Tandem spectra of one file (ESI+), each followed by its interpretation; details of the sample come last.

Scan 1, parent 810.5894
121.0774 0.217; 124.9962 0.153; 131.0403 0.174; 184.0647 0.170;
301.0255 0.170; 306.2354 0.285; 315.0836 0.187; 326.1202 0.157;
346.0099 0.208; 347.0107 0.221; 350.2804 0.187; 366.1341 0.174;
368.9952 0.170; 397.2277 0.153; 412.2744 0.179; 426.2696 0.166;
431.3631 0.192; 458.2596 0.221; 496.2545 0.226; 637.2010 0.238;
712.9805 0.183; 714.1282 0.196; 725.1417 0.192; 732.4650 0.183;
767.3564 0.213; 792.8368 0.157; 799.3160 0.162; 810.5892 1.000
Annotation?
Unassigned. Elutes at 481 s.

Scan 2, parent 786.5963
98.9782 0.019; 104.1081 0.028; 112.0940 0.018; 119.0423 0.015;
121.0707 0.017; 124.9970 0.088; 159.1090 0.016; 184.0740 0.082 "C12H10NO+";
185.0762 0.036; 300.0307 0.023; 302.0181 0.023; 358.1846 0.020;
406.9910 0.021; 416.3944 0.018; 471.9075 0.019; 496.3436 0.016;
501.9510 0.016; 505.9495 0.015; 520.9835 0.020; 524.9460 0.015;
532.4238 0.027; 549.3500 0.019 "C28H54O8P+"; 592.2145 0.016; 669.0663 0.016;
684.0801 0.016; 691.0175 0.041; 712.9819 0.017; 786.5987 1.000 "precursor"
Identity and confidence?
Level 3: PC 36:2 | C44H84NO8P | [M+H]+. Only the total of carbons and double bonds is known. Elutes at 493 s.

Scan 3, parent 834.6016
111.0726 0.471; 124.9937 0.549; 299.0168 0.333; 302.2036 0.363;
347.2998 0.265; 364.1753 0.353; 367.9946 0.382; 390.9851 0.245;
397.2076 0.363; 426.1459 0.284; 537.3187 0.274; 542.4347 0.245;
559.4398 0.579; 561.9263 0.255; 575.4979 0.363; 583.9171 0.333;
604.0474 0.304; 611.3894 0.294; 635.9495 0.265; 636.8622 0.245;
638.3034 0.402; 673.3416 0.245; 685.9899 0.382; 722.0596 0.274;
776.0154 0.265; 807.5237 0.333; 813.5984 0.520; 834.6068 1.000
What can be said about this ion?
Unknown. Elutes at 501 s.

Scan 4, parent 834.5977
98.9752 0.576; 111.0983 0.621; 124.9961 0.485; 184.0728 0.561 "C5H15NO4P+";
186.0876 0.394 "C5H17NO4P+"; 291.1905 0.546; 343.1245 0.576; 367.9853 1.000;
410.3316 0.394; 423.2137 0.636; 465.3074 0.470; 466.1867 0.485;
474.3511 0.682; 510.0575 0.652; 525.3387 0.546; 542.4681 0.500 "C32H65NO3P+";
555.2829 0.409; 575.0389 0.621; 575.5264 0.909; 576.4930 0.970;
577.5380 0.924; 582.9722 0.576; 626.5224 0.394 "C37H73NO4P+"; 665.9498 0.485;
672.5283 0.530; 680.8879 0.455; 747.0444 0.424; 750.8071 0.515
Identity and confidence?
Fragments are those of a phosphatidylcholine. Mass fits PC 40:6, C48H84NO8P, as [M+H]+. Elutes at 504 s.

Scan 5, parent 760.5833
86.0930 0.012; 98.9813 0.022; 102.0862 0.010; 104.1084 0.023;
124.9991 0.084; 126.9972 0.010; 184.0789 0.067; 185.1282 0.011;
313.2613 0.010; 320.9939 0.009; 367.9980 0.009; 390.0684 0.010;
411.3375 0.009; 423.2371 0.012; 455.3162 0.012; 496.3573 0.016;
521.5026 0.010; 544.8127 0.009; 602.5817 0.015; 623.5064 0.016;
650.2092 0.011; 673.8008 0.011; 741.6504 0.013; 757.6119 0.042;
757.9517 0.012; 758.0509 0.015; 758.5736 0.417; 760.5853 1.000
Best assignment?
Not annotated. Elutes at 512 s.

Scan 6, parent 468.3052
95.0783 0.009; 98.9785 0.080; 103.0709 0.010; 104.1056 0.491 "C5H14NO+";
105.1081 0.008; 124.9994 0.138 "C2H6O4P+"; 126.9972 0.011; 184.0849 0.015;
235.1817 0.009; 258.0267 0.011; 270.1753 0.009; 285.2301 0.017;
323.9735 0.009; 356.1469 0.008; 366.0051 0.008; 391.2071 0.008;
412.2787 0.009; 436.2366 0.011; 443.2693 0.008; 448.3016 0.010;
450.2962 0.167 "C22H45NO6P+"; 451.2870 0.036; 452.2933 0.017; 465.6704 0.011;
465.7656 0.008; 465.8970 0.010; 466.3717 0.010; 468.3092 1.000 "precursor"
Which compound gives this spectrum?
Composition C22H47NO7P+; not identified further. Likely class: Glycerophospholipids. Elutes at 541 s.

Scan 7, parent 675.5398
86.0905 0.023; 98.9778 0.021; 102.0882 0.013; 104.1022 0.075;
107.0799 0.015 "C3H11N2O2+"; 124.9979 0.131 "C4HN2O3+"; 127.0001 0.022; 184.0737 0.085;
185.0793 0.018; 311.2653 0.018; 331.0481 0.029; 335.2204 0.021;
341.2891 0.013; 346.0056 0.038; 426.3103 0.012; 474.4700 0.015;
475.4522 0.018 "C32H59O2+"; 540.3243 0.021; 567.2134 0.012; 628.3428 0.017;
628.9066 0.013; 633.4473 0.012; 657.5339 0.035 "C37H74N2O5P+"; 657.7919 0.012;
658.5280 0.016; 659.5405 0.020; 673.4322 0.020; 675.5414 1.000 "precursor"
What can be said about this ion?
Level 3: SM 32:1;O2 | C37H75N2O6P | [M+H]+. Elutes at 545 s.

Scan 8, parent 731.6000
98.9827 0.034 "H4O4P+"; 104.1021 0.073; 107.0865 0.012; 123.1659 0.010;
125.0004 0.175 "C2H6O4P+"; 126.0040 0.013; 184.0741 0.165 "C12H10NO+"; 185.0718 0.012;
264.2717 0.014; 290.2026 0.011; 346.0173 0.016; 347.0119 0.010;
368.0396 0.011; 447.3109 0.010; 478.3115 0.010; 592.5332 0.010;
669.0085 0.033; 682.5966 0.013; 686.7294 0.011; 712.9865 0.020;
713.5915 0.029 "C41H82N2O5P+"; 714.6744 0.011; 723.7097 0.010; 724.8140 0.012;
727.8102 0.013; 729.0348 0.012; 729.5848 0.139; 731.6032 1.000 "precursor"
Annotation?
Lipid: SM 36:1;O2 (C41H83N2O6P, [M+H]+). Elutes at 551 s.

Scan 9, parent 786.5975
98.9804 0.013; 104.1063 0.024 "C5H14NO+"; 124.9988 0.078 "C2H6O4P+"; 184.0748 0.095 "C12H10NO+";
185.0746 0.005; 786.6005 1.000 "precursor"
Annotation?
Composition C44H85NO8P+; not identified further. Likely class: Glycerophospholipids. Elutes at 557 s.

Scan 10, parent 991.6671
104.1044 0.796; 105.1075 0.082; 184.0752 0.073 "C12H10NO+"; 258.1148 0.011;
313.2687 0.056; 314.2882 0.013; 419.2828 0.010; 478.3290 0.187;
479.3203 0.069; 480.3250 0.021; 496.3386 1.000; 496.8033 0.011;
497.3384 0.587; 498.3444 0.103; 510.3492 0.016; 599.4278 0.018;
600.4453 0.011; 991.6655 0.876 "precursor"
What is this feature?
Composition C48H101N2O14P2+; not identified further. Likely class: Glycerophospholipids. Elutes at 584 s.

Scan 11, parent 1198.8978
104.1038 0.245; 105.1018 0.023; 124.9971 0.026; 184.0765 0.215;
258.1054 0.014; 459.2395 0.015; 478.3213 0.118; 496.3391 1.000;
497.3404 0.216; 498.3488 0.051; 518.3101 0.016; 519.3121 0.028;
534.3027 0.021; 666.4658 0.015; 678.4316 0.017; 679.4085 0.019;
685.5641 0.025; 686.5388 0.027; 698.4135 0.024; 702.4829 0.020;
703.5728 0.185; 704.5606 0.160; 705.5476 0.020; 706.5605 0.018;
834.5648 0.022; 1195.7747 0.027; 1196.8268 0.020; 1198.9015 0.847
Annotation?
No confident match or formula. Elutes at 588 s.

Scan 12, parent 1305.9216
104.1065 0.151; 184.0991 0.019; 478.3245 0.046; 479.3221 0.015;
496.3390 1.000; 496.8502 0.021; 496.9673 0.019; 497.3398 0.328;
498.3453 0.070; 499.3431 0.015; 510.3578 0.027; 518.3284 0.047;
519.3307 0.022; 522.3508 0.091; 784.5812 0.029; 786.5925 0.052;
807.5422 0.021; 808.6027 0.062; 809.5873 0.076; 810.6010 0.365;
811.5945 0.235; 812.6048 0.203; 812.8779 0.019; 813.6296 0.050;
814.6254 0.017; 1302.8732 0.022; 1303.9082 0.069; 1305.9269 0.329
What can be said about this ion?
No confident match or formula. Elutes at 592 s.

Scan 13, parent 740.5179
91.0500 0.020; 95.0858 0.032; 97.0584 0.018; 105.0712 0.026;
107.0837 0.026; 109.0995 0.025; 119.0884 0.024; 123.1176 0.019;
124.9979 0.032; 184.0752 0.042; 306.2736 0.025; 311.2463 0.024;
313.2887 0.047 "C23H37+"; 314.2806 0.027; 361.2778 0.032; 436.2777 0.017;
484.2757 0.028; 598.5115 0.024; 598.9332 0.018; 599.5006 1.000 "C39H67O4+";
600.5068 0.566 "C35H71NO4P+"; 601.5145 0.337 "C39H69O4+"; 602.5188 0.111; 680.3967 0.025;
681.4675 0.022; 737.6265 0.019; 738.5179 0.051; 740.5160 0.230 "precursor"
Annotation?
Lipid: PE 36:4 (C41H74NO8P, [M+H]+). Sum composition; the individual chains are not resolved. Elutes at 625 s.

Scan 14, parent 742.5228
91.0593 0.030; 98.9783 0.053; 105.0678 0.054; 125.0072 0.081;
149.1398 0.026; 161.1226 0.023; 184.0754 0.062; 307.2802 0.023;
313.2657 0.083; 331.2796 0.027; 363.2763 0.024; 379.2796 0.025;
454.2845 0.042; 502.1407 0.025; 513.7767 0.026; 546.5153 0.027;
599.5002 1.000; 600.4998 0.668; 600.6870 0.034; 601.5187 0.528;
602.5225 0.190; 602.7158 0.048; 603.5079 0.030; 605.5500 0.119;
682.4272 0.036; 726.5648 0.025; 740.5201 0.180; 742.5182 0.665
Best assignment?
No confident match or formula. Elutes at 646 s.

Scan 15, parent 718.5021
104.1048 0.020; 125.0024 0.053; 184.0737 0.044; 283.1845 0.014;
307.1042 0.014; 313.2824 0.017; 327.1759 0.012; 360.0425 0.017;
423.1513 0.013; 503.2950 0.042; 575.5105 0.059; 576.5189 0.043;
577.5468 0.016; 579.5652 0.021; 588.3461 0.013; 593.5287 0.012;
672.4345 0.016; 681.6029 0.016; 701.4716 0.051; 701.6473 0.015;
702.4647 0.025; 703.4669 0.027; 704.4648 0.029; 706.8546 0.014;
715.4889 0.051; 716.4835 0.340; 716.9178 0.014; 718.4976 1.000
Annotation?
Unassigned. Elutes at 673 s.

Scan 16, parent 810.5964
86.0893 0.007; 98.9797 0.046; 104.1067 0.029 "C5H14NO+"; 109.1111 0.009;
124.9986 0.282 "C2H6O4P+"; 125.9975 0.008; 184.0754 0.272 "C12H10NO+"; 185.0766 0.013;
264.2674 0.011; 341.2360 0.010; 423.3066 0.010; 507.3465 0.008;
508.0798 0.009; 517.9641 0.007; 544.3351 0.007; 579.5839 0.007;
623.0249 0.009; 626.4225 0.008; 628.5325 0.008; 632.6444 0.011;
777.3859 0.007; 788.8580 0.008; 797.4105 0.010; 807.2944 0.007;
808.3110 0.008; 808.5991 0.008; 808.7589 0.021; 810.5972 1.000 "precursor"
What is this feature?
Lipid PC 38:4 (C46H84NO8P, [M+H]+); chains and positions are not fixed. Elutes at 683 s.

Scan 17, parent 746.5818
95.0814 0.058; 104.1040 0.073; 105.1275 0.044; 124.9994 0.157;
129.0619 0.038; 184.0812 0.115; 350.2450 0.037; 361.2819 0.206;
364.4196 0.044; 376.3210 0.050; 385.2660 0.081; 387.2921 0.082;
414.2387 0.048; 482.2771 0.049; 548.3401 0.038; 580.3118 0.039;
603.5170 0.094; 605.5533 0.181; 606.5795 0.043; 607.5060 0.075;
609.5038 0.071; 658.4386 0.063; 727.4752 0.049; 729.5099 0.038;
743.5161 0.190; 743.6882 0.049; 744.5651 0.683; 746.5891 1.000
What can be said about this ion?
No confident match or formula. Elutes at 697 s.

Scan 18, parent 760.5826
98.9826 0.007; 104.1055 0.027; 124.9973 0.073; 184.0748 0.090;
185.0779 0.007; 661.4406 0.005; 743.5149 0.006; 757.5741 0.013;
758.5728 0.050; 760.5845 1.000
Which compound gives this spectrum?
Unknown. Elutes at 710 s.

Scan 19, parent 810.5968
96.0836 0.010; 98.9794 0.026; 104.1003 0.063; 106.1065 0.010;
119.0897 0.010; 125.0028 0.108; 184.0719 0.117 "C5H15NO4P+"; 298.0311 0.012;
342.2995 0.011 "C20H40NO3+"; 388.3490 0.012; 430.2277 0.011; 488.4692 0.013;
516.8150 0.010; 523.4726 0.010; 626.4297 0.011; 627.4792 0.010;
632.6725 0.023; 646.4710 0.011; 699.3668 0.019; 706.7042 0.013;
720.5454 0.011; 770.5370 0.010; 777.4932 0.011; 795.6797 0.022;
806.9453 0.010; 807.1401 0.014; 807.2739 0.013; 810.5949 1.000 "precursor"
Annotation?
phosphatidylcholine; PC 38:4; C46H84NO8P; [M+H]+. Elutes at 713 s.

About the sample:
Source: Homo sapiens
Mass spectrometer: micrOTOF-Q II
Study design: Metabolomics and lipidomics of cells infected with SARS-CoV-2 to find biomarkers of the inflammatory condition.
This injection: method: HPLC-MS, micrOTOF-Q II
Study: Study on the metabolomics and lipidomics approach of cells infected by SARS-CoV-2 virus (Brazil)
Keywords: mass spectrometry, metabolomics, lipidomics, SARS-CoV-2
Accession: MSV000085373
